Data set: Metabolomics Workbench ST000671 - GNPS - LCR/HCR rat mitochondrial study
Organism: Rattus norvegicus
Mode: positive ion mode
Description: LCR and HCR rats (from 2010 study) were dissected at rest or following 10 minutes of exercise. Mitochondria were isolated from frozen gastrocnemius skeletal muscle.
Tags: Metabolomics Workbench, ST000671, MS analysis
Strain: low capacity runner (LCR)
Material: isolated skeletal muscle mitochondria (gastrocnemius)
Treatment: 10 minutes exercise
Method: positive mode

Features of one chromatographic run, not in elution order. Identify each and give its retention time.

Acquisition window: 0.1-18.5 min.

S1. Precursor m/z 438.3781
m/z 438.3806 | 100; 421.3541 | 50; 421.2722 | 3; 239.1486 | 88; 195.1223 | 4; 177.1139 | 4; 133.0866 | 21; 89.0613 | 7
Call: Ion C23H52NO6+, likely [M+NH4]+ of C23H48O6; structure open. Likely class: Organooxygen compounds. Confidence 0.98. tR 2.0 min.
Chance of each structure for C23H48O6 [M+NH4]+: 2-[2-[2-[2-(2-tridecoxyethoxy)ethoxy]ethoxy]ethoxy]ethanol, CCCCCCCCCCCCCOCCOCCOCCOCCOCCO: 0.20 | CCCCCCCCCCCC(C)OCCOCCOCCOCCOCCO (in silico): 0.08 | CC(C)CC(C)CCCC(C)CCOCCOCCOCCOCCOCCO: 0.03 | something else: 0.69
Fragment ions: 438.3806 C23H52NO6+ (precursor) | 421.3541 C23H49O6+ loss of NH3 | 239.1486 C10H23O6+ | 195.1223 C8H19O5+

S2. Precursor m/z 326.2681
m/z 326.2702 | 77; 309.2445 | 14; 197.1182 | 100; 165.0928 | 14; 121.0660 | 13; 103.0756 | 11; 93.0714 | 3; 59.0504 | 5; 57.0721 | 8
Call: Composition C19H36NO3+; not identified further. Confidence 0.99. tR 1.7 min.
Fragment ions: 326.2702 C19H36NO3+ (precursor) | 309.2445 C19H33O3+ loss of NH3 | 197.1182 C11H17O3+ | 121.0660 C8H9O+ | 103.0756 C5H11O2+ | 59.0504 C3H7O+

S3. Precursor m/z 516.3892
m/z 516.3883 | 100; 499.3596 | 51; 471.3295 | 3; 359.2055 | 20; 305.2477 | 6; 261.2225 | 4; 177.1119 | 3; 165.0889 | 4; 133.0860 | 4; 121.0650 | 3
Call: Ion C28H54NO7+, likely [M+NH4]+ of C28H50O7; structure open. Confidence 0.95. tR 1.6 min.
Chance of each structure for C28H50O7 [M+NH4]+: CCCCCCCCCCc1ccc(OCCOCCOCCOCCOCCOCCO)cc1: 0.08 | CCCCCCCC(C)(C)c1ccc(OCCOCCOCCOCCOCCOCCO)cc1 (in silico): 0.03 | something else: 0.89
Fragment ions: 516.3883 C28H54NO7+ (precursor) | 499.3596 C28H51O7+ loss of NH3 | 471.3295 C26H47O7+ loss of C2H7N | 359.2055 C18H31O7+ | 261.2225 C18H29O+ | 121.0650 C8H9O+

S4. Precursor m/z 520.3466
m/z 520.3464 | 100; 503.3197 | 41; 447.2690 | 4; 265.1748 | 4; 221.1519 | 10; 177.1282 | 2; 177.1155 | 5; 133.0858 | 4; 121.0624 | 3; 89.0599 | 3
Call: Ion C26H50NO9+, likely [M+NH4]+ of C26H46O9; structure open. Confidence 0.91. tR 0.6 min.
Chance of each structure for C26H46O9 [M+NH4]+: CC(C)(C)c1ccc(OCCOCCOCCOCCOCCOCCOCCOCCO)cc1 (in silico): 0.22 | something else: 0.78
Fragment ions: 520.3464 C26H50NO9+ (precursor) | 503.3197 C26H47O9+ loss of NH3 | 177.1282 C12H17O+ | 177.1155 C11H15NO+• | 133.0858 C6H13O3+ | 89.0599 C4H9O2+

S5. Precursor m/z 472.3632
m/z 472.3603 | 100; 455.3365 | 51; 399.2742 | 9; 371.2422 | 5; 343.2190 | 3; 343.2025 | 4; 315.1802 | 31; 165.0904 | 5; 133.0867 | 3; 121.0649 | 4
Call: Ion C26H50NO6+, likely [M+NH4]+ of C26H46O6; structure open. Confidence 0.95. tR 1.7 min.
Fragment ions: 472.3603 C26H50NO6+ (precursor) | 455.3365 C26H47O6+ loss of NH3 | 399.2742 C22H39O6+ loss of C4H11N | 371.2422 C20H35O6+ | 315.1802 C16H27O6+ | 165.0904 C10H13O2+ | 121.0649 C8H9O+

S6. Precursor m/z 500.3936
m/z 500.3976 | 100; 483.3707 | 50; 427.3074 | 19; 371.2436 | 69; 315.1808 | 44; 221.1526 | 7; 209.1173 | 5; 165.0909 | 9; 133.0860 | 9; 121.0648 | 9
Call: Ion C28H54NO6+, likely [M+NH4]+ of C28H50O6; structure open. Likely class: Benzene and substituted derivatives. Confidence 1.00. tR 2.3 min.
Fragment ions: 500.3976 C28H54NO6+ (precursor) | 483.3707 C28H51O6+ loss of NH3 | 427.3074 C24H43O6+ loss of C4H11N | 371.2436 C20H35O6+ | 315.1808 C16H27O6+ | 221.1526 C14H21O2+ | 209.1173 C12H17O3+ | 165.0909 C10H13O2+ | 121.0648 C8H9O+

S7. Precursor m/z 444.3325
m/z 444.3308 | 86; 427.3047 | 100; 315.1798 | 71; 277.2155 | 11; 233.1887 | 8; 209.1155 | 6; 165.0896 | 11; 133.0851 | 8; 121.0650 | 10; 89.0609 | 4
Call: Ion C24H46NO6+, likely [M+NH4]+ of C24H42O6; structure open. Likely class: Benzene and substituted derivatives. Confidence 0.98. tR 1.0 min.
Chance of each structure for C24H42O6 [M+NH4]+: CC(C)(C)CC(C)(C)c1ccc(OCCOCCOCCOCCOCCO)cc1: 0.54 | CCCCCC(C)(C)c1ccc(OCCOCCOCCOCCOCCO)cc1: 0.05 | something else: 0.41
Fragment ions: 444.3308 C24H46NO6+ (precursor) | 427.3047 C24H43O6+ loss of NH3 | 315.1798 C16H27O6+ | 233.1887 C16H25O+ | 121.0650 C8H9O+

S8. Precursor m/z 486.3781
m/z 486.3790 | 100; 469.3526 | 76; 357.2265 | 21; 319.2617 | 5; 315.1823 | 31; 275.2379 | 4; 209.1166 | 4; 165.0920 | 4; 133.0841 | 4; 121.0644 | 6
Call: Ion C27H52NO6+, likely [M+NH4]+ of C27H48O6; structure open. Confidence 0.99. tR 1.9 min.
Chance of each structure for C27H48O6 [M+NH4]+: CC(C)c1cc(C(C)(C)CC(C)(C)C)ccc1OCCOCCOCCOCCOCCO (in silico): 0.11 | something else: 0.89
Fragment ions: 486.3790 C27H52NO6+ (precursor) | 469.3526 C27H49O6+ loss of NH3 | 357.2265 C19H33O6+ | 315.1823 C16H27O6+ | 209.1166 C12H17O3+ | 165.0920 C10H13O2+ | 121.0644 C8H9O+

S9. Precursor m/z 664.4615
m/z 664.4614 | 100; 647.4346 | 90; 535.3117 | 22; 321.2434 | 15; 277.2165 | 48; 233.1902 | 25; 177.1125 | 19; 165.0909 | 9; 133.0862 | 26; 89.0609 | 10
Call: Ion C34H66NO11+, likely [M+NH4]+ of C34H62O11; structure open. Confidence 0.94. tR 1.1 min.
Chance of each structure for C34H62O11 [M+NH4]+: Oxtoxynol-10, CC(C)(C)CC(C)(C)c1ccc(OCCOCCOCCOCCOCCOCCOCCOCCOCCOCCO)cc1: 0.48 | something else: 0.52
Fragment ions: 664.4614 C34H66NO11+ (precursor) | 647.4346 C34H63O11+ loss of NH3 | 535.3117 C26H47O11+ | 321.2434 C20H33O3+ | 277.2165 C18H29O2+ | 233.1902 C16H25O+ | 177.1125 C8H17O4+ | 165.0909 C10H13O2+ | 133.0862 C6H13O3+ | 89.0609 C4H9O2+

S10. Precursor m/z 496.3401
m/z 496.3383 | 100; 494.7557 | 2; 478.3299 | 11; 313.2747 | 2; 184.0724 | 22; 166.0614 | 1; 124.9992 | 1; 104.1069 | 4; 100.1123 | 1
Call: LPC 16:0, C24H50NO7P, [M+H]+; lysophosphatidylcholine by its class-specific fragments. Branching and the place of the chain on the backbone are not determined. tR 1.6 min.
Fragment ions: 496.3383 C24H51NO7P+ (precursor) | 478.3299 C24H49NO6P+ loss of H2O | 313.2747 C19H37O3+ | 184.0724 C5H15NO4P+ | 124.9992 C2H6O4P+ | 104.1069 C5H14NO+

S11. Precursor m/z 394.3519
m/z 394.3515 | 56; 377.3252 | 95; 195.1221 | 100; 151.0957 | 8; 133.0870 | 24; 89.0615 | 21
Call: Ion C21H48NO5+, likely [M+NH4]+ of C21H44O5; structure open. Likely class: Organooxygen compounds. Confidence 0.95. tR 2.1 min.
Chance of each structure for C21H44O5 [M+NH4]+: 2-[2-[2-(2-tridecoxyethoxy)ethoxy]ethoxy]ethanol, CCCCCCCCCCCCCOCCOCCOCCOCCO: 0.26 | 2-[2-[2-[2-(11-methyldodecoxy)ethoxy]ethoxy]ethoxy]ethanol, CC(C)CCCCCCCCCCOCCOCCOCCOCCO: 0.03 | something else: 0.71
Fragment ions: 394.3515 C21H48NO5+ (precursor) | 377.3252 C21H45O5+ loss of NH3 | 195.1221 C8H19O5+ | 151.0957 C6H15O4+

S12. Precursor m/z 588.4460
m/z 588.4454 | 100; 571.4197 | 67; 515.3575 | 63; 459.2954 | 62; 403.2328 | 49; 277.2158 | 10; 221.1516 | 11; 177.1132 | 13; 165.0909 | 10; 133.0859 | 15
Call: Ion C32H62NO8+, likely [M+NH4]+ of C32H58O8; structure open. Confidence 0.97. tR 2.3 min.
Fragment ions: 588.4454 C32H62NO8+ (precursor) | 571.4197 C32H59O8+ loss of NH3 | 515.3575 C28H51O8+ loss of C4H11N | 459.2954 C24H43O8+ | 403.2328 C20H35O8+ | 277.2158 C18H29O2+ | 165.0909 C10H13O2+

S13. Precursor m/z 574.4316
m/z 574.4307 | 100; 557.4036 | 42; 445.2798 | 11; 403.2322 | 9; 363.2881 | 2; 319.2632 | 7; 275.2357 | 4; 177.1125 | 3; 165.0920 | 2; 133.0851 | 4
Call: Ion C31H60NO8+, likely [M+NH4]+ of C31H56O8; structure open. Confidence 0.99. tR 1.9 min.
Fragment ions: 574.4307 C31H60NO8+ (precursor) | 557.4036 C31H57O8+ loss of NH3 | 445.2798 C23H41O8+ | 403.2322 C20H35O8+ | 275.2357 C19H31O+ | 165.0920 C10H13O2+

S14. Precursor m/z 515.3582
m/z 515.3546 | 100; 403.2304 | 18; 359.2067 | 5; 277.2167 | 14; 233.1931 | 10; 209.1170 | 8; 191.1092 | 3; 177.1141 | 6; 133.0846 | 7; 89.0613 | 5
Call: Composition C28H51O8+; not identified further. This ion alone may not settle the call. Confidence 0.91. tR 1.1 min.
Fragment ions: 515.3546 C28H51O8+ (precursor) | 403.2304 C20H35O8+ | 359.2067 C18H31O7+ | 277.2167 C18H29O2+ | 209.1170 C12H17O3+

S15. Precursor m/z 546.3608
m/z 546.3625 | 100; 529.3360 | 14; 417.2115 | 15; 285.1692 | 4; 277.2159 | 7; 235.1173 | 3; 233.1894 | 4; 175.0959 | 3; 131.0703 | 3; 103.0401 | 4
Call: Ion C28H52NO9+, likely [M+NH4]+ of C28H48O9; structure open. Confidence 0.96. tR 0.5 min.
Chance of each structure for C28H48O9 [M+NH4]+: CC(C)(C)CC(C)(C)c1ccc(OCCOCCOCCOCCOCCOCCOCC(=O)O)cc1 (in silico): 0.19 | CCCCCCCCc1ccc(OCCOCCOCCOCCOCCOCCOCC(=O)O)cc1: 0.10 | something else: 0.71
Fragment ions: 546.3625 C28H52NO9+ (precursor) | 529.3360 C28H49O9+ loss of NH3 | 417.2115 C20H33O9+ | 285.1692 C15H25O5+ | 277.2159 C18H29O2+ | 235.1173 C10H19O6+ | 233.1894 C16H25O+ | 175.0959 C8H15O4+ | 131.0703 C6H11O3+ | 103.0401 C4H7O3+

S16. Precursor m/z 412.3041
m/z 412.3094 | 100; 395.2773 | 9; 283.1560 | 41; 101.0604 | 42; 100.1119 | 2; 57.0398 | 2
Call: The ion is best explained as C23H42NO5+. tR 1.9 min.
Fragment ions: 412.3094 C23H42NO5+ (precursor) | 395.2773 C23H39O5+ loss of NH3 | 283.1560 C15H23O5+ | 101.0604 C5H9O2+

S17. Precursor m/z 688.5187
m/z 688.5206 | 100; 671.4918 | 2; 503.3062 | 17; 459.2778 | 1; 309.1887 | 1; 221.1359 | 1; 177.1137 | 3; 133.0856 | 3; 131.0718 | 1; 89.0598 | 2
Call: Ion C34H74NO12+, likely [M+NH4]+ of C34H70O12; structure open. Likely class: Organooxygen compounds. Confidence 0.97. tR 1.5 min.
Chance of each structure for C34H70O12 [M+NH4]+: CCCCCCCCCCCCOCCOCCOCCOCCOCCOCCOCCOCCOCCOCCOCCO: 0.29 | something else: 0.71
Fragment ions: 688.5206 C34H74NO12+ (precursor) | 671.4918 C34H71O12+ loss of NH3 | 503.3062 C22H47O12+ | 459.2778 C20H43O11+ | 177.1137 C11H15NO+• | 133.0856 C6H13O3+ | 89.0598 C4H9O2+

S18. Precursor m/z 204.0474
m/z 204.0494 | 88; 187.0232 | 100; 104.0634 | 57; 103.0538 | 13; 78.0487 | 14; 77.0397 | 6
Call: [M+H]+ of 4-(2-Aminoethyl)benzenesulfonyl fluoride (C8H10FNO2S); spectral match. c1cc(S(=O)(=O)F)ccc1CCN. tR 0.4 min.
Fragment ions: 204.0494 C8H11FNO2S+ (precursor) | 187.0232 C8H8FO2S+ loss of NH3 | 103.0538 C8H7+

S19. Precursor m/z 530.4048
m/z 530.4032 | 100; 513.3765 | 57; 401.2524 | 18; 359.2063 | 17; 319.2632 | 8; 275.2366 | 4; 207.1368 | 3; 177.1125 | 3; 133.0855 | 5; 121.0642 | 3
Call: Ion C29H56NO7+, likely [M+NH4]+ of C29H52O7; structure open. Confidence 0.98. tR 1.9 min.
Fragment ions: 530.4032 C29H56NO7+ (precursor) | 513.3765 C29H53O7+ loss of NH3 | 401.2524 C21H37O7+ | 359.2063 C18H31O7+ | 275.2366 C19H31O+ | 207.1368 C13H19O2+ | 121.0642 C8H9O+

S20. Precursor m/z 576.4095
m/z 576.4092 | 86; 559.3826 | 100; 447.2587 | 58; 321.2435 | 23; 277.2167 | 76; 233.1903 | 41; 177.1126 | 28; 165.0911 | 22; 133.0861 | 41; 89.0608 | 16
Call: Ion C30H58NO9+, likely [M+NH4]+ of C30H54O9; structure open. Likely class: Benzene and substituted derivatives. Confidence 1.00. tR 1.1 min.
Chance of each structure for C30H54O9 [M+NH4]+: Anapoe-X-114, CC(C)(C)CC(C)(C)c1ccc(OCCOCCOCCOCCOCCOCCOCCOCCO)cc1: 0.49 | something else: 0.51
Fragment ions: 576.4092 C30H58NO9+ (precursor) | 559.3826 C30H55O9+ loss of NH3 | 447.2587 C22H39O9+ | 277.2167 C18H29O2+ | 233.1903 C16H25O+ | 177.1126 C8H17O4+ | 165.0911 C10H13O2+ | 133.0861 C6H13O3+ | 89.0608 C4H9O2+

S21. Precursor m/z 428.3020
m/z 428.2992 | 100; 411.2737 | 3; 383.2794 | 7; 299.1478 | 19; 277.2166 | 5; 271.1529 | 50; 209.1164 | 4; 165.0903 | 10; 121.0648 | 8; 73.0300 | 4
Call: Ion C23H42NO6+, likely [M+NH4]+ of C23H38O6; structure open. Confidence 0.91. tR 1.4 min.
Chance of each structure for C23H38O6 [M+NH4]+: CC(C)(C)CC(C)(C)c1ccc(OCCOCCOCCOCCOC=O)cc1 (in silico): 0.19 | something else: 0.81
Fragment ions: 428.2992 C23H42NO6+ (precursor) | 411.2737 C23H39O6+ loss of NH3 | 383.2794 C22H39O5+ loss of CH3NO | 299.1478 C15H23O6+ | 277.2166 C18H29O2+ | 271.1529 C14H23O5+ | 209.1164 C12H17O3+ | 165.0903 C10H13O2+ | 121.0648 C8H9O+

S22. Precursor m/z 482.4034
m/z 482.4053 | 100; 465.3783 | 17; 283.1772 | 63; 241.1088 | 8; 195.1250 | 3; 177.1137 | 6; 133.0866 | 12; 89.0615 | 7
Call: Ion C25H56NO7+, likely [M+NH4]+ of C25H52O7; structure open. Confidence 0.94. tR 2.0 min.
Chance of each structure for C25H52O7 [M+NH4]+: CCCCCCCCCCCCCOCCOCCOCCOCCOCCOCCO: 0.22 | CCCCCCCCCCCC(C)OCCOCCOCCOCCOCCOCCO (in silico): 0.10 | something else: 0.68
Fragment ions: 482.4053 C25H56NO7+ (precursor) | 465.3783 C25H53O7+ loss of NH3 | 283.1772 C12H27O7+

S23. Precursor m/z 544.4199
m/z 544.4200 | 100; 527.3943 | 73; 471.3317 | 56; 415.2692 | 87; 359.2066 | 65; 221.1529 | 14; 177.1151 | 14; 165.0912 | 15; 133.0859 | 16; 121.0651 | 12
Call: Ion C30H58NO7+, likely [M+NH4]+ of C30H54O7; structure open. Confidence 0.94. tR 2.3 min.
Chance of each structure for C30H54O7 [M+NH4]+: CC(C)(C)CC(C)(C)c1ccc(OCCOCCOCCOCCOCCOCCO)c(C(C)(C)C)c1 (in silico): 0.11 | something else: 0.89
Fragment ions: 544.4200 C30H58NO7+ (precursor) | 527.3943 C30H55O7+ loss of NH3 | 471.3317 C26H47O7+ loss of C4H11N | 415.2692 C22H39O7+ | 359.2066 C18H31O7+ | 221.1529 C14H21O2+ | 165.0912 C10H13O2+ | 121.0651 C8H9O+

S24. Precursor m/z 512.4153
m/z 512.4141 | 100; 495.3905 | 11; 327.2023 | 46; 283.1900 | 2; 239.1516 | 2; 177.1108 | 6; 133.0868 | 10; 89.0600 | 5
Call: Ion C26H58NO8+, likely [M+NH4]+ of C26H54O8; structure open. Confidence 0.97. tR 1.6 min.
Chance of each structure for C26H54O8 [M+NH4]+: Dodecylheptaglycol, CCCCCCCCCCCCOCCOCCOCCOCCOCCOCCOCCO: 0.17 | CCCCCCCCCCC(C)OCCOCCOCCOCCOCCOCCOCCO (in silico): 0.07 | CCCCCCCC(CCCC)OCCOCCOCCOCCOCCOCCOCCO: 0.06 | something else: 0.70
Fragment ions: 512.4141 C26H58NO8+ (precursor) | 495.3905 C26H55O8+ loss of NH3 | 327.2023 C14H31O8+ | 133.0868 C6H13O3+ | 89.0600 C4H9O2+

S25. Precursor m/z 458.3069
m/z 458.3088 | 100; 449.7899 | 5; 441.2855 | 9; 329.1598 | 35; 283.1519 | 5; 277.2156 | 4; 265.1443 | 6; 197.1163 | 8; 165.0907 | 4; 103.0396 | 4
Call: Ion C24H44NO7+, likely [M+NH4]+ of C24H40O7; structure open. Confidence 0.94. tR 0.5 min.
Chance of each structure for C24H40O7 [M+NH4]+: CC(C)(C)CC(C)(C)c1ccc(OCCOCCOCCOCCOCC(=O)O)cc1 (in silico): 0.19 | CCCCCC(C)(C)c1ccc(OCCOCCOCCOCCOCC(=O)O)cc1: 0.10 | something else: 0.71
Fragment ions: 458.3088 C24H44NO7+ (precursor) | 441.2855 C24H41O7+ loss of NH3 | 329.1598 C16H25O7+ | 277.2156 C18H29O2+ | 197.1163 C11H17O3+ | 165.0907 C10H13O2+ | 103.0396 C4H7O3+

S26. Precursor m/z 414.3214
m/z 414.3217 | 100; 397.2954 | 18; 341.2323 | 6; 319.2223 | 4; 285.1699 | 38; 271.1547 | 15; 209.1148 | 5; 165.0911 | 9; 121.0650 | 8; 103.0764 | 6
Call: Ion C23H44NO5+, likely [M+NH4]+ of C23H40O5; structure open. Confidence 0.94. tR 1.6 min.
Chance of each structure for C23H40O5 [M+NH4]+: COCCOCCOCCOCCOc1ccc(C(C)(C)CC(C)(C)C)cc1 (in silico): 0.19 | nonoxynol 4, CCCCCCCCCc1ccc(OCCOCCOCCOCCO)cc1: 0.04 | something else: 0.77
Fragment ions: 414.3217 C23H44NO5+ (precursor) | 397.2954 C23H41O5+ loss of NH3 | 341.2323 C19H33O5+ loss of C4H11N | 285.1699 C15H25O5+ | 271.1547 C14H23O5+ | 165.0911 C10H13O2+ | 121.0650 C8H9O+ | 103.0764 C5H11O2+

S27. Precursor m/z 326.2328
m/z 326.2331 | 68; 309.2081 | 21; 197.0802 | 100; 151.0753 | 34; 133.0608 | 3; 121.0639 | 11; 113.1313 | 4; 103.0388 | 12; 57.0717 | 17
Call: Composition C18H32NO4+; not identified further. Confidence 0.99. tR 0.5 min.
Fragment ions: 326.2331 C18H32NO4+ (precursor) | 309.2081 C18H29O4+ loss of NH3 | 197.0802 C10H13O4+ | 151.0753 C9H11O2+ | 121.0639 C8H9O+ | 103.0388 C4H7O3+

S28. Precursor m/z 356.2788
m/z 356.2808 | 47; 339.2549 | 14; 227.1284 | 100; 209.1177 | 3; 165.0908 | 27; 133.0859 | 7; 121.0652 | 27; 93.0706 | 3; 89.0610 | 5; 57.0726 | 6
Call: Composition C20H38NO4+; not identified further. Confidence 1.00. tR 1.3 min.
Fragment ions: 356.2808 C20H38NO4+ (precursor) | 339.2549 C20H35O4+ loss of NH3 | 227.1284 C12H19O4+ | 165.0908 C10H13O2+ | 121.0652 C8H9O+

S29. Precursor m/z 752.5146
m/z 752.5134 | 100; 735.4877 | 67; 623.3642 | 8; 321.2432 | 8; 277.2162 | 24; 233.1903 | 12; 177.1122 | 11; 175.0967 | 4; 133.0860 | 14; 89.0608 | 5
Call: Ion C38H74NO13+, likely [M+NH4]+ of C38H70O13; structure open. Confidence 0.96. tR 1.0 min.
Chance of each structure for C38H70O13 [M+NH4]+: CC(C)(C)CC(C)(C)c1ccc(OCCOCCOCCOCCOCCOCCOCCOCCOCCOCCOCCOCCO)cc1: 0.48 | CCCCCCCCc1ccc(OCCOCCOCCOCCOCCOCCOCCOCCOCCOCCOCCOCCO)cc1: 0.07 | something else: 0.45
Fragment ions: 752.5134 C38H74NO13+ (precursor) | 735.4877 C38H71O13+ loss of NH3 | 623.3642 C30H55O13+ | 321.2432 C20H33O3+ | 277.2162 C18H29O2+ | 233.1903 C16H25O+ | 177.1122 C8H17O4+ | 175.0967 C8H15O4+ | 133.0860 C6H13O3+ | 89.0608 C4H9O2+

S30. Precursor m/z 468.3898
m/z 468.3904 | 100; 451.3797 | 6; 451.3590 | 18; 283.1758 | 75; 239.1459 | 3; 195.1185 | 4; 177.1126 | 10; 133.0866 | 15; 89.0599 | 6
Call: Ion C24H54NO7+, likely [M+NH4]+ of C24H50O7; structure open. Confidence 0.98. tR 1.6 min.
Chance of each structure for C24H50O7 [M+NH4]+: Hexaethylene glycol monododecyl ether, CCCCCCCCCCCCOCCOCCOCCOCCOCCOCCO: 0.45 | CCCCCCCCCCC(C)OCCOCCOCCOCCOCCOCCO (in silico): 0.04 | CCCCCCCC(CCCC)OCCOCCOCCOCCOCCOCCO: 0.03 | something else: 0.48
Fragment ions: 468.3904 C24H54NO7+ (precursor) | 283.1758 C12H27O7+

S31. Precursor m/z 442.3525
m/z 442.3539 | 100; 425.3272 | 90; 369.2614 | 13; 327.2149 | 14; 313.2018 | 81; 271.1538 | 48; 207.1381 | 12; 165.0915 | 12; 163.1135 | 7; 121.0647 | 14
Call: Ion C25H48NO5+, likely [M+NH4]+ of C25H44O5; structure open. Confidence 0.95. tR 2.1 min.
Fragment ions: 442.3539 C25H48NO5+ (precursor) | 425.3272 C25H45O5+ loss of NH3 | 369.2614 C21H37O5+ loss of C4H11N | 327.2149 C18H31O5+ | 313.2018 C17H29O5+ | 271.1538 C14H23O5+ | 207.1381 C13H19O2+ | 165.0915 C10H13O2+ | 121.0647 C8H9O+
